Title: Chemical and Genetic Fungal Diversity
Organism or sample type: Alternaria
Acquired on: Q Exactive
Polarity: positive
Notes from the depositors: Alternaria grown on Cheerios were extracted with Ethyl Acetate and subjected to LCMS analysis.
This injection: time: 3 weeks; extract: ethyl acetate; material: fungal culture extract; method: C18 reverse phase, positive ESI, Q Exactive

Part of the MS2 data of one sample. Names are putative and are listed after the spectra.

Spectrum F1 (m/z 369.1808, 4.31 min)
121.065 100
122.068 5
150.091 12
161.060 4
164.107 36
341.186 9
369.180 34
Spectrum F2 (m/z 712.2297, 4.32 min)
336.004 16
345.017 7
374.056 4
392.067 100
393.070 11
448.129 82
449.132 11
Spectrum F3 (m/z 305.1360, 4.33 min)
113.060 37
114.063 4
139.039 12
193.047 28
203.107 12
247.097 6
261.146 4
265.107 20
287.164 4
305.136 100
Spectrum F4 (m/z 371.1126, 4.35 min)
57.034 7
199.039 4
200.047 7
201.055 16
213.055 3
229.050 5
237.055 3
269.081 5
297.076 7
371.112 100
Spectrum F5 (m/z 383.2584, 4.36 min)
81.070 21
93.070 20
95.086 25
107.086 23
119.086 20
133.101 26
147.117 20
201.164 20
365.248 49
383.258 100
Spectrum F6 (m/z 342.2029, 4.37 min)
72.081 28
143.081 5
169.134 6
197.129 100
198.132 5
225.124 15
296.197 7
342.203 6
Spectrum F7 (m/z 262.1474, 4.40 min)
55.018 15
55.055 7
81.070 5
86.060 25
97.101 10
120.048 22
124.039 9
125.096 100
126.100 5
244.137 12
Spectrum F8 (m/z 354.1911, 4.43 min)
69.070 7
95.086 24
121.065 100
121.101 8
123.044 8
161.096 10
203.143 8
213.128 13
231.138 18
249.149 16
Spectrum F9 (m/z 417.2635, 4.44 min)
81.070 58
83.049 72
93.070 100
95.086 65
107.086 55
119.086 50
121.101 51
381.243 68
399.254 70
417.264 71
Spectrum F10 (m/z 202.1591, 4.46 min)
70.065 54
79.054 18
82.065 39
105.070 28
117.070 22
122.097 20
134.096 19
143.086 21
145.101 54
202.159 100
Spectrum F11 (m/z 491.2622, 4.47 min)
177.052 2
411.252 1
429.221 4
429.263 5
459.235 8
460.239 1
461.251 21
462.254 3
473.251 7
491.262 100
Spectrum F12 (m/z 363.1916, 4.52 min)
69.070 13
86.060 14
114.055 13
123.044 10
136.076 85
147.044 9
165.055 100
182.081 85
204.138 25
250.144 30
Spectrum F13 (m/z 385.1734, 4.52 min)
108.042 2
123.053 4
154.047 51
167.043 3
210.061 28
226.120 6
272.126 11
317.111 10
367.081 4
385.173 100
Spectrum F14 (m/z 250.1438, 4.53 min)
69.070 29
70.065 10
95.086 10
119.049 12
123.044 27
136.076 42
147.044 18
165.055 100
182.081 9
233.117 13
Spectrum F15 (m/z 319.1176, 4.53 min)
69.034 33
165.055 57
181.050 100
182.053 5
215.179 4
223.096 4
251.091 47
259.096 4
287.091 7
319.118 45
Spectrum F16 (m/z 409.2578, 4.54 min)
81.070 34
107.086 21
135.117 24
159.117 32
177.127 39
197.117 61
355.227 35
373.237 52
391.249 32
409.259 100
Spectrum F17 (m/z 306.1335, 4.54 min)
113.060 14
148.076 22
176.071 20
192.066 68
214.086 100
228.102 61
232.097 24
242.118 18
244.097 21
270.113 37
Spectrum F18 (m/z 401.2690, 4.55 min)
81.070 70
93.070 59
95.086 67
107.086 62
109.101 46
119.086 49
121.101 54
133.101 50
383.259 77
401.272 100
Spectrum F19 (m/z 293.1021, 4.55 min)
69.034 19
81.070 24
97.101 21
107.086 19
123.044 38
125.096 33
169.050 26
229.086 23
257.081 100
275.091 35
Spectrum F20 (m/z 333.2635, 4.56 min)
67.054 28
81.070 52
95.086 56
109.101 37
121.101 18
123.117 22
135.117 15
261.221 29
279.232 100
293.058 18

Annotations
F1 (369.1808): C21H25N2O4+; most likely C21H24N2O4 as [M+H]+. No structure assigned. Class: Carboxylic acids and derivatives.
Peak assignments: 121.065 C8H9O+ | 150.091 C9H12NO+ | 161.060 C10H9O2+ | 164.107 C10H14NO+ | 341.186 C20H25N2O3+ (loss of CO) | 369.180 C21H25N2O4+ (precursor)
Chance of each structure for C21H24N2O4 [M+H]+: 0.16 COc1ccc(CC2NC(=O)C(Cc3ccc(OC)cc3)N(C)C2=O)cc1 (in silico) | 0.04 COc1ccc(CC2C(=O)N(C)C(Cc3ccc(O)cc3)C(=O)N2C)cc1 (in silico) | 0.80 other
F2 (712.2297): No confident match or formula.
F3 (305.1360): C15H22NaO5+; most likely C15H22O5 as [M+Na]+. No structure assigned.
Peak assignments: 113.060 C6H9O2+ | 139.039 C7H7O3+ | 193.047 C8H10NaO4+ | 203.107 C13H15O2+ | 261.146 C14H22NaO3+ (loss of CO2) | 305.136 C15H22NaO5+ (precursor)
F4 (371.1126): Composition C20H19O7+; not identified further.
Peak assignments: 57.034 C3H5O+ | 199.039 C12H7O3+ | 200.047 C12H8O3+• | 201.055 C12H9O3+ | 213.055 C13H9O3+ | 229.050 C13H9O4+ | 237.055 C15H9O3+ | 269.081 C16H13O4+ | 297.076 C17H13O5+ (loss of C3H6O2) | 371.112 C20H19O7+ (precursor)
F5 (383.2584): Tentative composition C25H35O3+.
Peak assignments: 81.070 C6H9+ | 93.070 C7H9+ | 95.086 C7H11+ | 107.086 C8H11+ | 119.086 C9H11+ | 133.101 C10H13+ | 147.117 C11H15+ | 201.164 C15H21+ | 365.248 C25H33O2+ (loss of H2O) | 383.258 C25H35O3+ (precursor)
F6 (342.2029): C16H28N3O5+; most likely C16H27N3O5 as [M+H]+. No structure assigned. Class: Carboxylic acids and derivatives.
Peak assignments: 72.081 C4H10N+ | 143.081 C6H11N2O2+ | 169.134 C9H17N2O+ | 197.129 C10H17N2O2+ | 225.124 C11H17N2O3+ | 296.197 C15H26N3O3+ (loss of CH2O2) | 342.203 C16H28N3O5+ (precursor)
F7 (262.1474): C12H24NO3S+; most likely C12H23NO3S as [M+H]+. No structure assigned. Class: Fatty Acyls.
Peak assignments: 55.018 C3H3O+ | 55.055 C4H7+ | 81.070 C6H9+ | 86.060 C4H8NO+ | 97.101 C7H13+ | 120.048 C4H10NOS+ | 124.039 C6H6NO2+ | 125.096 C8H13O+ | 244.137 C12H22NO2S+ (loss of H2O)
F8 (354.1911): C18H28NO6+; most likely C18H24O6 as [M+NH4]+. No structure assigned.
Peak assignments: 69.070 C5H9+ | 95.086 C7H11+ | 121.065 C8H9O+ | 123.044 C7H7O2+ | 161.096 C11H13O+ | 203.143 C14H19O+ | 213.128 C15H17O+ | 231.138 C15H19O2+ | 249.149 C15H21O3+
F9 (417.2635): Composition C25H37O5+; not identified further.
Peak assignments: 81.070 C6H9+ | 83.049 C5H7O+ | 93.070 C7H9+ | 95.086 C7H11+ | 107.086 C8H11+ | 119.086 C9H11+ | 381.243 C25H33O3+ (loss of 2 H2O) | 399.254 C25H35O4+ (loss of H2O) | 417.264 C25H37O5+ (precursor)
F10 (202.1591): Composition C14H20N+; not identified further.
Peak assignments: 70.065 C4H8N+ | 79.054 C6H7+ | 82.065 C5H8N+ | 105.070 C8H9+ (loss of C6H11N) | 117.070 C9H9+ (loss of C5H11N) | 122.097 C8H12N+ (loss of C6H8) | 134.096 C9H12N+ (loss of C5H8) | 143.086 C11H11+ (loss of C3H9N) | 145.101 C11H13+ (loss of C3H7N) | 202.159 C14H20N+ (precursor)
F11 (491.2622): C25H40NaO8+; most likely C25H40O8 as [M+Na]+. No structure assigned.
Peak assignments: 177.052 C8H10NaO3+ | 411.252 C24H36NaO4+ (loss of CH4O4) | 429.263 C24H38NaO5+ (loss of CH2O3) | 459.235 C24H36NaO7+ (loss of CH4O) | 461.251 C24H38NaO7+ (loss of CH2O) | 473.251 C25H38NaO7+ (loss of H2O) | 491.262 C25H40NaO8+ (precursor)
F12 (363.1916): C19H27N2O5+; most likely C19H26N2O5 as [M+H]+. No structure assigned. Class: Carboxylic acids and derivatives.
Peak assignments: 69.070 C5H9+ | 86.060 C4H8NO+ | 114.055 C5H8NO2+ | 123.044 C7H7O2+ | 136.076 C8H10NO+ | 147.044 C9H7O2+ | 165.055 C9H9O3+ | 182.081 C9H12NO3+ | 204.138 C13H18NO+ | 250.144 C14H20NO3+
Chance of each structure for C19H26N2O5 [M+H]+: 0.21 CC(=O)NC(C)C(=O)NC(Cc1ccc(OCC=C(C)C)cc1)C(=O)O (in silico) | 0.79 other
F13 (385.1734): C19H26N2NaO5+; most likely C19H26N2O5 as [M+Na]+. No structure assigned. Class: Carboxylic acids and derivatives.
Peak assignments: 108.042 C4H7NNaO+ | 123.053 C4H8N2NaO+ | 154.047 C5H9NNaO3+ | 167.043 C5H8N2NaO3+ | 226.120 C13H17NNaO+ | 272.126 C14H19NNaO3+ | 317.111 C14H18N2NaO5+ (loss of C5H8) | 385.173 C19H26N2NaO5+ (precursor)
F14 (250.1438): Composition C14H20NO3+; not identified further. Class: Carboxylic acids and derivatives.
Peak assignments: 69.070 C5H9+ | 70.065 C4H8N+ | 95.086 C7H11+ | 119.049 C8H7O+ | 123.044 C7H7O2+ | 136.076 C8H10NO+ | 147.044 C9H7O2+ | 165.055 C9H9O3+ (loss of C5H11N) | 182.081 C9H12NO3+ (loss of C5H8) | 233.117 C14H17O3+ (loss of NH3)
F15 (319.1176): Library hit: Dechlorogriseofulvin; C17H18O6; [M+H]+; COc1cc(OC)c2c(c1)OC1(C2=O)C(OC)=CC(=O)CC1C. Class: Organoheterocyclic compounds / Benzofurans.
Peak assignments: 69.034 C4H5O+ | 165.055 C9H9O3+ | 181.050 C9H9O4+ | 223.096 C12H15O4+ (loss of C5H4O2) | 251.091 C13H15O5+ (loss of C4H4O) | 259.096 C15H15O4+ (loss of C2H4O2) | 287.091 C16H15O5+ (loss of CH4O) | 319.118 C17H19O6+ (precursor)
F16 (409.2578): Tentative composition C23H37O6+.
Peak assignments: 81.070 C6H9+ | 107.086 C8H11+ | 135.117 C10H15+ | 159.117 C12H15+ | 177.127 C12H17O+ | 197.117 C11H17O3+ | 355.227 C23H31O3+ (loss of 3 H2O) | 373.237 C23H33O4+ (loss of 2 H2O) | 391.249 C23H35O5+ (loss of H2O) | 409.259 C23H37O6+ (precursor)
F17 (306.1335): C16H20NO5+; most likely C16H19NO5 as [M+H]+. No structure assigned.
Peak assignments: 113.060 C6H9O2+ | 148.076 C9H10NO+ | 176.071 C10H10NO2+ | 192.066 C10H10NO3+ | 214.086 C13H12NO2+ (loss of C3H8O3) | 228.102 C14H14NO2+ (loss of C2H6O3) | 232.097 C13H14NO3+ (loss of C3H6O2) | 242.118 C15H16NO2+ (loss of CH2O2 + H2O) | 244.097 C14H14NO3+ (loss of C2H6O2) | 270.113 C16H16NO3+ (loss of 2 H2O)
F18 (401.2690): Unknown.
F19 (293.1021): C15H17O6+; most likely C15H16O6 as [M+H]+. No structure assigned.
Peak assignments: 69.034 C4H5O+ | 81.070 C6H9+ | 97.101 C7H13+ | 107.086 C8H11+ | 123.044 C7H7O2+ | 125.096 C8H13O+ | 169.050 C8H9O4+ | 229.086 C14H13O3+ (loss of CH2O2 + H2O) | 257.081 C15H13O4+ (loss of 2 H2O) | 275.091 C15H15O5+ (loss of H2O)
F20 (333.2635): C18H37O5+; most likely C18H36O5 as [M+H]+. No structure assigned. Class: Fatty Acyls.
Peak assignments: 67.054 C5H7+ | 81.070 C6H9+ | 95.086 C7H11+ | 109.101 C8H13+ | 123.117 C9H15+ | 135.117 C10H15+ | 261.221 C18H29O+ (loss of H8O4) | 279.232 C18H31O2+ (loss of 3 H2O)
